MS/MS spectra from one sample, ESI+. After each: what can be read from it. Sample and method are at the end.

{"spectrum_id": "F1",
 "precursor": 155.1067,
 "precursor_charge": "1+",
 "ms2": [[55.0547,4,"C4H7+ (loss of C5H8O2)"],[57.0339,7,"C3H5O+ (loss of C6H10O)"],[57.0702,6,"C4H9+ (loss of C5H6O2)"],[67.0544,39,"C5H7+ (loss of C4H8O2)"],[69.0701,6,"C5H9+ (loss of C4H6O2)"],[71.0494,10,"C4H7O+ (loss of C5H8O)"],[81.0338,4],[81.0701,31,"C6H9+ (loss of C3H6O2)"],[83.0856,3],[85.0650,7,"C5H9O+ (loss of C4H6O)"],[91.0544,6,"C7H7+ (loss of C2H8O2)"],[93.0701,17,"C7H9+ (loss of C2H6O2)"],[95.0492,11,"C6H7O+ (loss of C3H8O)"],[95.0856,65,"C7H11+ (loss of C2H4O2)"],[97.0650,8,"C6H9O+ (loss of C3H6O)"],[99.0443,5,"C5H7O2+ (loss of C4H8)"],[99.0807,4],[109.0651,10,"C7H9O+ (loss of C2H6O)"],[109.1013,100,"C8H13+ (loss of CH2O2)"],[111.0806,4],[113.0598,7,"C6H9O2+ (loss of C3H6)"],[119.0855,16,"C9H11+ (loss of 2 H2O)"],[127.0756,4,"C7H11O2+ (loss of C2H4)"],[127.1118,4,"C8H15O+ (loss of CO)"],[137.0601,4],[137.0963,43,"C9H13O+ (loss of H2O)"],[137.1326,13],[155.1069,28,"C9H15O2+ precursor"]]}
Annotation: Ion formula C9H15O2+; adduct and structure open. (p = 1.00). tR 1295 s.

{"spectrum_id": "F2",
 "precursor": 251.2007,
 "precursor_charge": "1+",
 "ms2": [[59.0494,22,"C3H7O+ (loss of C13H20O)"],[67.0544,6,"C5H7+ (loss of C11H20O2)"],[71.0856,6,"C5H11+ (loss of C11H16O2)"],[79.0544,11,"C6H7+ (loss of C10H20O2)"],[81.0700,12,"C6H9+ (loss of C10H18O2)"],[85.1013,7,"C6H13+ (loss of C10H14O2)"],[93.0701,10,"C7H9+ (loss of C9H18O2)"],[95.0856,19,"C7H11+ (loss of C9H16O2)"],[105.0702,4,"C8H9+ (loss of C8H18O2)"],[107.0856,6,"C8H11+ (loss of C8H16O2)"],[109.1013,12,"C8H13+ (loss of C8H14O2)"],[117.0911,9,"C6H13O2+ (loss of C10H14)"],[121.1012,10],[123.1170,7,"C9H15+ (loss of C7H12O2)"],[133.1012,6,"C10H13+ (loss of C6H14O2)"],[135.0806,4,"C9H11O+ (loss of C7H16O)"],[135.1171,7,"C10H15+ (loss of C6H12O2)"],[137.1329,5,"C10H17+ (loss of C6H10O2)"],[139.0754,5,"C8H11O2+ (loss of C8H16)"],[147.1170,4,"C11H15+ (loss of C5H12O2)"],[152.0470,7],[155.1432,12,"C10H19O+ (loss of C6H8O)"],[163.1116,4,"C11H15O+ (loss of C5H12O)"],[167.1069,6,"C10H15O2+ (loss of C6H12)"],[191.1798,21,"C14H23+ (loss of C2H4O2)"],[215.1797,10,"C16H23+ (loss of 2 H2O)"],[233.1899,15,"C16H25O+ (loss of H2O)"],[251.2006,100,"C16H27O2+ precursor"]]}
Annotation: Ion formula C16H27O2+; adduct and structure open. (p = 1.00). tR 1306 s.

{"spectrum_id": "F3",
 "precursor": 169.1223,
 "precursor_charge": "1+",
 "ms2": [[57.0338,3],[67.0545,6,"C5H7+ (loss of C5H10O2)"],[69.0700,7,"C5H9+ (loss of C5H8O2)"],[71.0492,4,"C4H7O+ (loss of C6H10O)"],[79.0544,4],[81.0699,29,"C6H9+ (loss of C4H8O2)"],[83.0492,3],[85.0650,3],[91.0542,8,"C7H7+ (loss of C3H10O2)"],[93.0700,32,"C7H9+ (loss of C3H8O2)"],[95.0493,7,"C6H7O+ (loss of C4H10O)"],[95.0856,23,"C7H11+ (loss of C3H6O2)"],[105.0700,9,"C8H9+ (loss of C2H8O2)"],[107.0856,100,"C8H11+ (loss of C2H6O2)"],[109.0649,37,"C7H9O+ (loss of C3H8O)"],[109.1013,42,"C8H13+ (loss of C2H4O2)"],[111.0441,5,"C6H7O2+ (loss of C4H10)"],[111.0805,7,"C7H11O+ (loss of C3H6O)"],[111.1171,3],[113.0599,4],[123.0805,23,"C8H11O+ (loss of C2H6O)"],[123.1169,52,"C9H15+ (loss of CH2O2)"],[127.0753,5,"C7H11O2+ (loss of C3H6)"],[133.1013,27,"C10H13+ (loss of 2 H2O)"],[151.0754,11],[151.1118,60,"C10H15O+ (loss of H2O)"],[151.1484,4],[169.1224,33,"C10H17O2+ precursor"]]}
Annotation: Ion formula C10H17O2+; adduct and structure open. (p = 1.00). tR 1281 s.

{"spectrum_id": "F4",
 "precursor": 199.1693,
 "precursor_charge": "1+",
 "ms2": [[55.0546,25,"C4H7+ (loss of C8H16O2)"],[57.0702,14,"C4H9+ (loss of C8H14O2)"],[69.0700,100,"C5H9+ (loss of C7H14O2)"],[71.0492,10,"C4H7O+ (loss of C8H16O)"],[81.0701,23,"C6H9+ (loss of C6H14O2)"],[83.0856,56,"C6H11+ (loss of C6H12O2)"],[85.1013,9,"C6H13+ (loss of C6H10O2)"],[93.0700,24,"C7H9+ (loss of C5H14O2)"],[95.0854,22,"C7H11+ (loss of C5H12O2)"],[97.0649,17,"C6H9O+ (loss of C6H14O)"],[97.1013,54,"C7H13+ (loss of C5H10O2)"],[107.0855,35,"C8H11+ (loss of C4H12O2)"],[109.1012,12,"C8H13+ (loss of C4H10O2)"],[111.0806,16,"C7H11O+ (loss of C5H12O)"],[111.1170,90,"C8H15+ (loss of C4H8O2)"],[115.0752,11,"C6H11O2+ (loss of C6H12)"],[121.1012,39],[123.0806,14],[123.1170,13,"C9H15+ (loss of C3H8O2)"],[125.0962,17,"C8H13O+ (loss of C4H10O)"],[129.0912,11,"C7H13O2+ (loss of C5H10)"],[135.1171,14,"C10H15+ (loss of C2H8O2)"],[139.1118,14,"C9H15O+ (loss of C3H8O)"],[163.1115,9],[163.1482,98,"C12H19+ (loss of 2 H2O)"],[181.1223,17],[181.1588,41,"C12H21O+ (loss of H2O)"],[199.1698,28,"C12H23O2+ precursor"]]}
Annotation: Ion C12H23O2+, likely [M+H]+ of C12H22O2; structure open. (p = 0.96). tR 1279 s.

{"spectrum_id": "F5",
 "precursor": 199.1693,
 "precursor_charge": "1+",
 "ms2": [[55.0547,9,"C4H7+ (loss of C8H16O2)"],[69.0700,73,"C5H9+ (loss of C7H14O2)"],[79.0544,9,"C6H7+ (loss of C6H16O2)"],[83.0857,20,"C6H11+ (loss of C6H12O2)"],[93.0702,10,"C7H9+ (loss of C5H14O2)"],[97.0650,7,"C6H9O+ (loss of C6H14O)"],[97.1015,11,"C7H13+ (loss of C5H10O2)"],[99.0809,6,"C6H11O+ (loss of C6H12O)"],[107.0858,10,"C8H11+ (loss of C4H12O2)"],[111.0805,8,"C7H11O+ (loss of C5H12O)"],[111.1169,100,"C8H15+ (loss of C4H8O2)"],[121.1014,16],[123.0806,14],[125.0961,6,"C8H13O+ (loss of C4H10O)"],[135.1171,7,"C10H15+ (loss of C2H8O2)"],[139.1125,5,"C9H15O+ (loss of C3H8O)"],[145.1017,7],[149.0962,7],[149.1330,6,"C11H17+ (loss of CH6O2)"],[153.0913,9],[162.0477,6],[163.1119,6],[163.1485,22,"C12H19+ (loss of 2 H2O)"],[167.1437,5,"C11H19O+ (loss of CH4O)"],[181.1226,13],[181.1593,13,"C12H21O+ (loss of H2O)"],[182.1260,5],[199.1699,18,"C12H23O2+ precursor"]]}
Annotation: Ion C12H23O2+, likely [M+H]+ of C12H22O2; structure open. (p = 0.95). tR 1302 s.

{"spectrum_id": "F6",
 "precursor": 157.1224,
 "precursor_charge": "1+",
 "ms2": [[55.0546,31,"C4H7+ (loss of C5H10O2)"],[57.0338,7,"C3H5O+ (loss of C6H12O)"],[57.0702,9,"C4H9+ (loss of C5H8O2)"],[67.0545,10,"C5H7+ (loss of C4H10O2)"],[69.0337,5,"C4H5O+ (loss of C5H12O)"],[69.0700,100,"C5H9+ (loss of C4H8O2)"],[71.0493,8,"C4H7O+ (loss of C5H10O)"],[79.0544,12,"C6H7+ (loss of C3H10O2)"],[81.0701,27,"C6H9+ (loss of C3H8O2)"],[83.0128,9],[83.0492,17,"C5H7O+ (loss of C4H10O)"],[83.0856,27,"C6H11+ (loss of C3H6O2)"],[93.0700,48,"C7H9+ (loss of C2H8O2)"],[95.0856,35,"C7H11+ (loss of C2H6O2)"],[97.0649,48,"C6H9O+ (loss of C3H8O)"],[97.1013,62,"C7H13+ (loss of C2H4O2)"],[99.0806,11,"C6H11O+ (loss of C3H6O)"],[101.0235,5],[101.0597,5,"C5H9O2+ (loss of C4H8)"],[111.0442,8],[111.0805,39,"C7H11O+ (loss of C2H6O)"],[111.1169,42,"C8H15+ (loss of CH2O2)"],[118.8522,4],[121.0649,5],[121.1013,56],[139.0755,61],[139.1119,87,"C9H15O+ (loss of H2O)"],[157.1225,28,"C9H17O2+ precursor"]]}
Annotation: Ion C9H17O2+, likely [M+H]+ of C9H16O2; structure open. Likely class: Lactones. (p = 0.94). tR 1315 s.
Structure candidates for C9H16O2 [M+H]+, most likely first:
- Hept-trans-2-en-1-yl acetate, CCCCC=CCOC(C)=O 0.03
- hex-2-en-1-yl propanoate, CCCC=CCOC(=O)CC 0.03
- Delta-nonalactone, CCCCC1CCCC(=O)O1 0.03
- Allyl hexanoate, C=CCOC(=O)CCCCC 0.03
- something else 0.88

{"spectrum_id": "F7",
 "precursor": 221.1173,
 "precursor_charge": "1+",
 "ms2": [[81.0699,2],[107.0857,3],[109.1014,4],[111.0805,4,"C7H11O+ (loss of C6H6O2)"],[119.0857,2],[121.0646,2],[121.1013,3],[123.0807,2],[133.1018,3],[135.1170,3],[137.0962,5,"C9H13O+ (loss of C4H4O2)"],[147.1172,3],[161.0963,100,"C11H13O+ (loss of C2H4O2)"],[165.0913,5,"C10H13O2+ (loss of C3H4O)"],[175.1119,5,"C12H15O+ (loss of CH2O2)"],[175.1484,4],[193.1590,6],[203.1067,3],[203.1802,3],[221.1172,16,"C13H17O3+ precursor"]]}
Annotation: Ion formula C13H17O3+; adduct and structure open. (p = 1.00). tR 1301 s.

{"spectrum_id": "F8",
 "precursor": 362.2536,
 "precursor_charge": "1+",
 "ms2": [[55.0546,3],[69.0700,2],[83.0856,16,"C6H11+"],[93.0699,3],[97.1013,12,"C7H13+"],[107.0856,5,"C8H11+"],[111.0805,20,"C7H11O+"],[125.0962,32,"C8H13O+"],[129.0908,4,"C7H13O2+"],[135.0806,8,"C9H11O+"],[139.0755,11,"C8H11O2+"],[143.1070,13,"C8H15O2+"],[153.0911,9,"C9H13O2+"],[157.0861,10,"C8H13O3+"],[157.1223,8,"C9H17O2+"],[171.1014,5,"C9H15O3+ (loss of C9H21NO3)"],[185.1169,3],[189.1123,85,"C9H17O4+ (loss of C9H19NO2)"],[190.0842,2],[203.1279,100,"C10H19O4+ (loss of C8H17NO2)"],[216.8134,6],[304.1655,4],[331.2120,15,"C17H31O6+ (loss of CH5N)"],[345.2270,8,"C18H33O6+ (loss of NH3)"]]}
Annotation: Ion C18H36NO6+, likely [M+NH4]+ of C18H32O6; structure open. (p = 0.75). tR 1284 s.

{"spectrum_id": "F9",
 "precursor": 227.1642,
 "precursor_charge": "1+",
 "ms2": [[62.9469,19],[69.0260,15],[69.0700,35,"C5H9+ (loss of C8H14O3)"],[71.0492,17,"C4H7O+ (loss of C9H16O2)"],[81.0700,32,"C6H9+ (loss of C7H14O3)"],[83.0856,36,"C6H11+ (loss of C7H12O3)"],[93.0699,35,"C7H9+ (loss of C6H14O3)"],[94.8732,18],[97.0648,19,"C6H9O+ (loss of C7H14O2)"],[97.1012,29,"C7H13+ (loss of C6H10O3)"],[99.0441,27,"C5H7O2+ (loss of C8H16O)"],[107.0855,60,"C8H11+ (loss of C5H12O3)"],[109.1016,20,"C8H13+ (loss of C5H10O3)"],[121.1013,44],[133.1013,22,"C10H13+ (loss of C3H10O3)"],[135.1170,31,"C10H15+ (loss of C3H8O3)"],[149.0965,31,"C10H13O+ (loss of C3H10O2)"],[149.1326,77,"C11H17+ (loss of C2H6O3)"],[153.1275,36,"C10H17O+ (loss of C3H6O2)"],[174.8336,18],[177.1274,34,"C12H17O+ (loss of CH6O2)"],[209.1539,100,"C13H21O2+ (loss of H2O)"],[217.1330,50],[227.1643,25,"C13H23O3+ precursor"]]}
Annotation: Ion formula C13H23O3+; adduct and structure open. Likely class: Fatty Acyls. (p = 1.00). tR 1304 s.

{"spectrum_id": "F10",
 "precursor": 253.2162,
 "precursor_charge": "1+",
 "ms2": [[55.0547,10,"C4H7+ (loss of C12H22O2)"],[57.0703,15,"C4H9+ (loss of C12H20O2)"],[67.0544,27,"C5H7+ (loss of C11H22O2)"],[69.0700,30,"C5H9+ (loss of C11H20O2)"],[71.0856,17,"C5H11+ (loss of C11H18O2)"],[81.0700,73,"C6H9+ (loss of C10H20O2)"],[83.0857,25,"C6H11+ (loss of C10H18O2)"],[93.0701,10,"C7H9+ (loss of C9H20O2)"],[95.0856,100,"C7H11+ (loss of C9H18O2)"],[97.1012,30,"C7H13+ (loss of C9H16O2)"],[109.1013,81,"C8H13+ (loss of C8H16O2)"],[111.1170,25,"C8H15+ (loss of C8H14O2)"],[121.1013,16],[123.1168,50,"C9H15+ (loss of C7H14O2)"],[125.1328,14,"C9H17+ (loss of C7H12O2)"],[133.1015,12,"C10H13+ (loss of C6H16O2)"],[135.1170,16,"C10H15+ (loss of C6H14O2)"],[137.1326,27,"C10H17+ (loss of C6H12O2)"],[141.1274,34,"C9H17O+ (loss of C7H12O)"],[147.1171,13],[151.1119,13,"C10H15O+ (loss of C6H14O)"],[151.1480,18,"C11H19+ (loss of C5H10O2)"],[161.1327,14],[207.2110,68,"C15H27+ (loss of CH2O2)"],[217.0062,15],[217.1953,69,"C16H25+ (loss of 2 H2O)"],[235.2058,68,"C16H27O+ (loss of H2O)"],[253.2166,69,"C16H29O2+ precursor"]]}
Annotation: Ion formula C16H29O2+; adduct and structure open. Likely class: Fatty Acyls. (p = 1.00). tR 1299 s.

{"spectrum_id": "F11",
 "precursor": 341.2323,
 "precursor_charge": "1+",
 "ms2": [[55.0181,4,"C3H3O+"],[67.0546,4,"C5H7+"],[70.0576,3],[81.0700,6,"C6H9+"],[81.0771,4],[85.1013,14,"C6H13+"],[95.0856,7,"C7H11+"],[113.0963,12,"C7H13O+"],[121.1012,15],[131.0854,6,"C10H11+"],[133.1013,5,"C10H13+"],[139.1119,14,"C9H15O+"],[149.0964,6,"C10H13O+ (loss of C9H20O4)"],[179.1066,8,"C11H15O2+ (loss of C8H18O3)"],[181.1225,7,"C11H17O2+ (loss of C8H16O3)"],[197.1174,8,"C11H17O3+ (loss of C8H16O2)"],[201.7979,4],[217.1434,9,"C11H21O4+ (loss of C8H12O)"],[218.9107,8],[218.9206,6],[263.2007,19,"C17H27O2+ (loss of C2H6O3)"],[273.1853,6,"C18H25O2+ (loss of CH8O3)"],[279.2284,5],[291.1957,100,"C18H27O3+ (loss of CH6O2)"],[304.1747,6],[309.2064,17,"C18H29O4+ (loss of CH4O)"],[323.2213,28,"C19H31O4+ (loss of H2O)"],[329.9874,4]]}
Annotation: Ion formula C19H33O5+; adduct and structure open. (p = 0.98). tR 1283 s.

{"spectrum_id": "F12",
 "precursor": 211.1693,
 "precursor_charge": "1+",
 "ms2": [[55.0546,9,"C4H7+ (loss of C9H16O2)"],[57.0702,5,"C4H9+ (loss of C9H14O2)"],[67.0544,22,"C5H7+ (loss of C8H16O2)"],[69.0700,16,"C5H9+ (loss of C8H14O2)"],[81.0700,40,"C6H9+ (loss of C7H14O2)"],[83.0856,13,"C6H11+ (loss of C7H12O2)"],[91.0542,6,"C7H7+ (loss of C6H16O2)"],[95.0856,100,"C7H11+ (loss of C6H12O2)"],[97.1013,6,"C7H13+ (loss of C6H10O2)"],[105.0335,23],[107.0856,8,"C8H11+ (loss of C5H12O2)"],[107.9860,6],[109.1013,84,"C8H13+ (loss of C5H10O2)"],[119.0854,6],[123.0804,10,"C8H11O+ (loss of C5H12O)"],[123.1169,38,"C9H15+ (loss of C4H8O2)"],[127.0753,9,"C7H11O2+ (loss of C6H12)"],[133.1013,7,"C10H13+ (loss of C3H10O2)"],[135.1165,8,"C10H15+ (loss of C3H8O2)"],[137.0960,9,"C9H13O+ (loss of C4H10O)"],[145.9946,6],[147.1167,9,"C11H15+ (loss of C2H8O2)"],[149.0602,10],[151.1119,10,"C10H15O+ (loss of C3H8O)"],[165.1640,70,"C12H21+ (loss of CH2O2)"],[175.1481,20,"C13H19+ (loss of 2 H2O)"],[193.1589,61,"C13H21O+ (loss of H2O)"],[211.1694,71,"C13H23O2+ precursor"]]}
Annotation: Ion formula C13H23O2+; adduct and structure open. (p = 1.00). tR 1301 s.

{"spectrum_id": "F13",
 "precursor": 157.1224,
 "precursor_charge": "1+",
 "ms2": [[55.0546,31,"C4H7+ (loss of C5H10O2)"],[57.0338,5,"C3H5O+ (loss of C6H12O)"],[57.0702,5,"C4H9+ (loss of C5H8O2)"],[67.0544,9,"C5H7+ (loss of C4H10O2)"],[69.0700,100,"C5H9+ (loss of C4H8O2)"],[71.0493,7,"C4H7O+ (loss of C5H10O)"],[79.0543,11,"C6H7+ (loss of C3H10O2)"],[81.0700,34,"C6H9+ (loss of C3H8O2)"],[83.0492,14,"C5H7O+ (loss of C4H10O)"],[83.0856,26,"C6H11+ (loss of C3H6O2)"],[93.0700,45,"C7H9+ (loss of C2H8O2)"],[95.0857,32,"C7H11+ (loss of C2H6O2)"],[97.0648,50,"C6H9O+ (loss of C3H8O)"],[97.1013,58,"C7H13+ (loss of C2H4O2)"],[99.0806,9,"C6H11O+ (loss of C3H6O)"],[101.0599,8,"C5H9O2+ (loss of C4H8)"],[109.1011,4,"C8H13+ (loss of CH4O2)"],[111.0442,7],[111.0805,43,"C7H11O+ (loss of C2H6O)"],[111.1169,43,"C8H15+ (loss of CH2O2)"],[115.0757,6,"C6H11O2+ (loss of C3H6)"],[121.0648,5],[121.1013,56],[129.0699,6],[129.0912,8,"C7H13O2+ (loss of C2H4)"],[139.0755,63],[139.1119,90,"C9H15O+ (loss of H2O)"],[157.1224,26,"C9H17O2+ precursor"]]}
Annotation: Ion C9H17O2+, likely [M+H]+ of C9H16O2; structure open. Likely class: Lactones. (p = 0.94). tR 1293 s.
Structure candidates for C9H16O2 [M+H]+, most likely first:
- Hept-trans-2-en-1-yl acetate, CCCCC=CCOC(C)=O 0.03
- hex-2-en-1-yl propanoate, CCCC=CCOC(=O)CC 0.03
- Delta-nonalactone, CCCCC1CCCC(=O)O1 0.03
- Allyl hexanoate, C=CCOC(=O)CCCCC 0.03
- something else 0.88

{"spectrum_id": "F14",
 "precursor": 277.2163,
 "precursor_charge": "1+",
 "ms2": [[67.0544,7,"C5H7+"],[69.0701,8,"C5H9+"],[79.0543,10,"C6H7+ (loss of C12H22O2)"],[81.0336,5,"C5H5O+ (loss of C13H24O)"],[81.0700,11,"C6H9+ (loss of C12H20O2)"],[91.0544,5,"C7H7+ (loss of C11H22O2)"],[93.0700,17,"C7H9+ (loss of C11H20O2)"],[95.0493,8,"C6H7O+ (loss of C12H22O)"],[95.0856,7,"C7H11+ (loss of C11H18O2)"],[105.0700,7,"C8H9+ (loss of C10H20O2)"],[107.0856,15,"C8H11+ (loss of C10H18O2)"],[109.1013,6,"C8H13+ (loss of C10H16O2)"],[119.0858,6,"C9H11+ (loss of C9H18O2)"],[121.1013,10],[133.1014,8,"C10H13+ (loss of C8H16O2)"],[135.1170,11,"C10H15+ (loss of C8H14O2)"],[147.1170,10,"C11H15+ (loss of C7H14O2)"],[149.1326,8,"C11H17+ (loss of C7H12O2)"],[151.1120,16,"C10H15O+ (loss of C8H14O)"],[161.1326,13,"C12H17+ (loss of C6H12O2)"],[163.1484,6,"C12H19+ (loss of C6H10O2)"],[171.1172,5],[221.1542,4,"C14H21O2+ (loss of C4H8)"],[231.2113,4,"C17H27+ (loss of CH2O2)"],[235.1697,6,"C15H23O2+ (loss of C3H6)"],[241.1950,6,"C18H25+ (loss of 2 H2O)"],[259.2054,7,"C18H27O+ (loss of H2O)"],[277.2165,100,"C18H29O2+ precursor"]]}
Annotation: Ion formula C18H29O2+; adduct and structure open. (p = 1.00). tR 1311 s.

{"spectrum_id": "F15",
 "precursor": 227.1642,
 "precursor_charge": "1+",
 "ms2": [[67.0544,19,"C5H7+ (loss of C8H16O3)"],[69.0701,21,"C5H9+ (loss of C8H14O3)"],[71.0857,13,"C5H11+ (loss of C8H12O3)"],[79.0543,15,"C6H7+ (loss of C7H16O3)"],[81.0700,35,"C6H9+ (loss of C7H14O3)"],[83.0855,30,"C6H11+ (loss of C7H12O3)"],[93.0700,38,"C7H9+ (loss of C6H14O3)"],[95.0856,33,"C7H11+ (loss of C6H12O3)"],[97.0648,16,"C6H9O+ (loss of C7H14O2)"],[97.1013,19,"C7H13+ (loss of C6H10O3)"],[107.0857,34,"C8H11+ (loss of C5H12O3)"],[109.1015,35,"C8H13+ (loss of C5H10O3)"],[111.0801,14,"C7H11O+ (loss of C6H12O2)"],[121.1014,23],[123.1171,14,"C9H15+ (loss of C4H8O3)"],[125.0964,23,"C8H13O+ (loss of C5H10O2)"],[133.1017,26,"C10H13+ (loss of C3H10O3)"],[135.1168,51,"C10H15+ (loss of C3H8O3)"],[149.0966,13,"C10H13O+ (loss of C3H10O2)"],[149.1325,100,"C11H17+ (loss of C2H6O3)"],[151.1118,16,"C10H15O+ (loss of C3H8O2)"],[153.1276,20,"C10H17O+ (loss of C3H6O2)"],[154.0296,13],[159.1169,36,"C12H15+ (loss of CH8O3)"],[177.1277,23,"C12H17O+ (loss of CH6O2)"],[191.1791,17],[195.1384,34,"C12H19O2+ (loss of CH4O)"],[209.1538,25,"C13H21O2+ (loss of H2O)"]]}
Annotation: Ion C13H23O3+, likely [M+H]+ of C13H22O3; structure open. (p = 0.73). tR 1283 s.

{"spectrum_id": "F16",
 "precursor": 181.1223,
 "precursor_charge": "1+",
 "ms2": [[79.0543,2,"C6H7+ (loss of C5H10O2)"],[81.0698,2,"C6H9+ (loss of C5H8O2)"],[82.8750,1],[93.0699,4,"C7H9+ (loss of C4H8O2)"],[95.0856,3,"C7H11+ (loss of C4H6O2)"],[97.0286,2,"C5H5O2+ (loss of C6H12)"],[97.0649,2,"C6H9O+ (loss of C5H8O)"],[99.8673,1],[107.0857,7,"C8H11+ (loss of C3H6O2)"],[111.0437,1,"C6H7O2+ (loss of C5H10)"],[111.0803,2,"C7H11O+ (loss of C4H6O)"],[119.0856,1,"C9H11+ (loss of C2H6O2)"],[121.0651,2,"C8H9O+ (loss of C3H8O)"],[121.1014,9],[123.0442,1,"C7H7O2+ (loss of C4H10)"],[123.0805,14,"C8H11O+ (loss of C3H6O)"],[125.0599,3,"C7H9O2+ (loss of C4H8)"],[133.8965,1],[135.1168,13,"C10H15+ (loss of CH2O2)"],[137.1321,1,"C10H17+ (loss of CO2)"],[139.0754,2,"C8H11O2+ (loss of C3H6)"],[145.1012,3,"C11H13+ (loss of 2 H2O)"],[153.1277,2,"C10H17O+ (loss of CO)"],[163.0757,3],[163.1120,13,"C11H15O+ (loss of H2O)"],[163.1483,6],[181.1224,100,"C11H17O2+ precursor"]]}
Annotation: Ion formula C11H17O2+; adduct and structure open. Likely class: Benzofurans. (p = 1.00). tR 1275 s.

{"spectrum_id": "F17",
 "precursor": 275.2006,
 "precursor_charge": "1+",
 "ms2": [[99.0443,6,"C5H7O2+ (loss of C13H20)"],[106.0640,5],[109.0649,8,"C7H9O+ (loss of C11H18O)"],[109.1014,10,"C8H13+ (loss of C10H14O2)"],[119.0857,12,"C9H11+ (loss of C9H16O2)"],[121.1014,7],[123.1168,41,"C9H15+ (loss of C9H12O2)"],[133.1015,12,"C10H13+ (loss of C8H14O2)"],[147.1170,14,"C11H15+ (loss of C7H12O2)"],[151.0756,17,"C9H11O2+ (loss of C9H16)"],[159.1175,9,"C12H15+ (loss of C6H12O2)"],[163.1121,5,"C11H15O+ (loss of C7H12O)"],[199.1487,7,"C15H19+ (loss of C3H8O2)"],[215.1640,5],[217.1590,48,"C15H21O+ (loss of C3H6O)"],[257.1900,15,"C18H25O+ (loss of H2O)"],[271.2127,6],[275.2009,100,"C18H27O2+ precursor"]]}
Annotation: Ion formula C18H27O2+; adduct and structure open. (p = 1.00). tR 1279 s.

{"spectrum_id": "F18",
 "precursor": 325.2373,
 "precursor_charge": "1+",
 "ms2": [[71.0856,8,"C5H11+"],[81.0698,8,"C6H9+"],[93.0700,6,"C7H9+"],[95.0857,34,"C7H11+"],[99.0805,8,"C6H11O+"],[109.1012,12,"C8H13+"],[119.0856,12,"C9H11+"],[121.1012,8],[123.0805,7,"C8H11O+"],[125.0959,7,"C8H13O+"],[133.1011,9,"C10H13+ (loss of C9H20O4)"],[137.0962,19,"C9H13O+ (loss of C10H20O3)"],[151.1121,26,"C10H15O+ (loss of C9H18O3)"],[155.1069,57,"C9H15O2+ (loss of C10H18O2)"],[159.1173,6,"C12H15+ (loss of C7H18O4)"],[161.0962,6,"C11H13O+ (loss of C8H20O3)"],[163.1118,6,"C11H15O+ (loss of C8H18O3)"],[177.1276,11,"C12H17O+ (loss of C7H16O3)"],[191.1436,7,"C13H19O+ (loss of C6H14O3)"],[212.1977,5],[247.2059,7,"C17H27O+ (loss of C2H6O3)"],[257.1899,8,"C18H25O+ (loss of CH8O3)"],[275.2008,39,"C18H27O2+ (loss of CH6O2)"],[293.2112,100,"C18H29O3+ (loss of CH4O)"],[304.1642,9],[307.2266,17,"C19H31O3+ (loss of H2O)"],[319.3056,5],[325.2363,6,"C19H33O4+ precursor"]]}
Annotation: Ion formula C19H33O4+; adduct and structure open. (p = 1.00). tR 1313 s.

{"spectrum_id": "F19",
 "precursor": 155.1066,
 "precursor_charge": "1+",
 "ms2": [[55.0546,4,"C4H7+ (loss of C5H8O2)"],[57.0338,7,"C3H5O+ (loss of C6H10O)"],[57.0702,4,"C4H9+ (loss of C5H6O2)"],[67.0544,38,"C5H7+ (loss of C4H8O2)"],[69.0699,9,"C5H9+ (loss of C4H6O2)"],[71.0493,10,"C4H7O+ (loss of C5H8O)"],[71.0856,3],[81.0337,3],[81.0700,37,"C6H9+ (loss of C3H6O2)"],[85.0648,8,"C5H9O+ (loss of C4H6O)"],[91.0543,7,"C7H7+ (loss of C2H8O2)"],[93.0700,16,"C7H9+ (loss of C2H6O2)"],[95.0492,9,"C6H7O+ (loss of C3H8O)"],[95.0856,77,"C7H11+ (loss of C2H4O2)"],[97.0649,8,"C6H9O+ (loss of C3H6O)"],[99.0441,8,"C5H7O2+ (loss of C4H8)"],[99.0806,4,"C6H11O+ (loss of C3H4O)"],[109.0649,13,"C7H9O+ (loss of C2H6O)"],[109.1013,100,"C8H13+ (loss of CH2O2)"],[111.0804,7,"C7H11O+ (loss of C2H4O)"],[113.0597,5,"C6H9O2+ (loss of C3H6)"],[119.0856,18,"C9H11+ (loss of 2 H2O)"],[127.0753,4,"C7H11O2+ (loss of C2H4)"],[127.1117,5,"C8H15O+ (loss of CO)"],[137.0597,4],[137.0963,38,"C9H13O+ (loss of H2O)"],[137.1327,14],[155.1068,38,"C9H15O2+ precursor"]]}
Annotation: Ion formula C9H15O2+; adduct and structure open. (p = 1.00). tR 1273 s.

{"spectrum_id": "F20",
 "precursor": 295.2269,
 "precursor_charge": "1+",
 "ms2": [[67.0543,10,"C5H7+"],[69.0699,7,"C5H9+"],[71.0856,28,"C5H11+"],[79.0543,9,"C6H7+"],[81.0700,14,"C6H9+"],[83.0855,8,"C6H11+"],[93.0700,20,"C7H9+"],[95.0855,15,"C7H11+"],[99.0805,32,"C6H11O+ (loss of C12H20O2)"],[105.0698,9,"C8H9+ (loss of C10H22O3)"],[107.0854,14,"C8H11+ (loss of C10H20O3)"],[109.1012,9,"C8H13+ (loss of C10H18O3)"],[119.0854,10,"C9H11+ (loss of C9H20O3)"],[121.1012,11],[133.1012,9,"C10H13+ (loss of C8H18O3)"],[135.1170,18,"C10H15+ (loss of C8H16O3)"],[147.1166,16,"C11H15+ (loss of C7H16O3)"],[149.1324,11,"C11H17+ (loss of C7H14O3)"],[151.1117,32,"C10H15O+ (loss of C8H16O2)"],[161.1328,27,"C12H17+ (loss of C6H14O3)"],[163.1117,8,"C11H15O+ (loss of C7H16O2)"],[179.1429,31,"C12H19O+ (loss of C6H12O2)"],[207.1380,7,"C13H19O2+ (loss of C5H12O)"],[221.1534,7,"C14H21O2+ (loss of C4H10O)"],[241.1950,13,"C18H25+ (loss of 3 H2O)"],[259.2056,9,"C18H27O+ (loss of 2 H2O)"],[277.2164,100,"C18H29O2+ (loss of H2O)"],[295.2274,20,"C18H31O3+ precursor"]]}
Annotation: Ion formula C18H31O3+; adduct and structure open. (p = 1.00). tR 1298 s.

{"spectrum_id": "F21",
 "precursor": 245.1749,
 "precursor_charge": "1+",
 "ms2": [[67.0544,9,"C5H7+ (loss of C8H18O4)"],[69.0700,13,"C5H9+ (loss of C8H16O4)"],[79.0546,5,"C6H7+ (loss of C7H18O4)"],[81.0700,9,"C6H9+ (loss of C7H16O4)"],[83.0856,17,"C6H11+ (loss of C7H14O4)"],[93.0700,14,"C7H9+ (loss of C6H16O4)"],[95.0858,7,"C7H11+ (loss of C6H14O4)"],[97.0649,13,"C6H9O+ (loss of C7H16O3)"],[97.1013,6,"C7H13+ (loss of C6H12O4)"],[107.0856,15,"C8H11+ (loss of C5H14O4)"],[109.1013,9,"C8H13+ (loss of C5H12O4)"],[111.0807,9,"C7H11O+ (loss of C6H14O3)"],[115.0391,15,"C5H7O3+ (loss of C8H18O)"],[121.1012,9],[125.0963,10,"C8H13O+ (loss of C5H12O3)"],[133.1016,5,"C10H13+ (loss of C3H12O4)"],[135.1170,18,"C10H15+ (loss of C3H10O4)"],[149.1327,93,"C11H17+ (loss of C2H8O4)"],[153.1277,13,"C10H17O+ (loss of C3H8O3)"],[159.1171,19,"C12H15+ (loss of CH10O4)"],[167.1433,67,"C11H19O+ (loss of C2H6O3)"],[177.1275,20,"C12H17O+ (loss of CH8O3)"],[189.1126,8,"C9H17O4+ (loss of C4H8)"],[195.1387,12,"C12H19O2+ (loss of CH6O2)"],[199.1691,11,"C12H23O2+ (loss of CH2O2)"],[213.1494,6,"C12H21O3+ (loss of CH4O)"],[231.1592,30,"C12H23O4+ (loss of CH2)"],[245.1753,100,"C13H25O4+ precursor"]]}
Annotation: Ion formula C13H25O4+; adduct and structure open. (p = 1.00). tR 1301 s.

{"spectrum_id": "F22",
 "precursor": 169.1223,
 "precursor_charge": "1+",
 "ms2": [[57.0701,5,"C4H9+ (loss of C6H8O2)"],[67.0544,9,"C5H7+ (loss of C5H10O2)"],[69.0699,5,"C5H9+ (loss of C5H8O2)"],[71.0492,6,"C4H7O+ (loss of C6H10O)"],[81.0700,27,"C6H9+ (loss of C4H8O2)"],[91.0542,8,"C7H7+ (loss of C3H10O2)"],[93.0700,31,"C7H9+ (loss of C3H8O2)"],[95.0491,7,"C6H7O+ (loss of C4H10O)"],[95.0858,18,"C7H11+ (loss of C3H6O2)"],[99.0441,3],[105.0701,7,"C8H9+ (loss of C2H8O2)"],[107.0856,100,"C8H11+ (loss of C2H6O2)"],[109.0649,32,"C7H9O+ (loss of C3H8O)"],[109.1013,38,"C8H13+ (loss of C2H4O2)"],[111.0806,8,"C7H11O+ (loss of C3H6O)"],[112.0033,3],[123.0807,17,"C8H11O+ (loss of C2H6O)"],[123.1170,62,"C9H15+ (loss of CH2O2)"],[127.0752,5,"C7H11O2+ (loss of C3H6)"],[133.1014,27,"C10H13+ (loss of 2 H2O)"],[141.0911,3],[141.1274,3],[143.8977,3],[151.0755,8],[151.1119,56,"C10H15O+ (loss of H2O)"],[151.1484,5],[164.0981,3],[169.1227,27,"C10H17O2+ precursor"]]}
Annotation: Ion C10H17O2+, likely [M+H]+ of C10H16O2; structure open. (p = 0.96). tR 1302 s.

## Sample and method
Listed for the study as a whole: Synechococcus, environmental samples
Instrument: Q Exactive HF
Study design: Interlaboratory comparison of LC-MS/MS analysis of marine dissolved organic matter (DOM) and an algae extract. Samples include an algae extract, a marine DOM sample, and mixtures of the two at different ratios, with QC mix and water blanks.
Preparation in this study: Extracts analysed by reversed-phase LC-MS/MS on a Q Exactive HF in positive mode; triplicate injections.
Material: algae extract
Method: positive mode LC-MS/MS, Q Exactive HF
Title: DOM Interlab-LCMS 2021 - Lab24
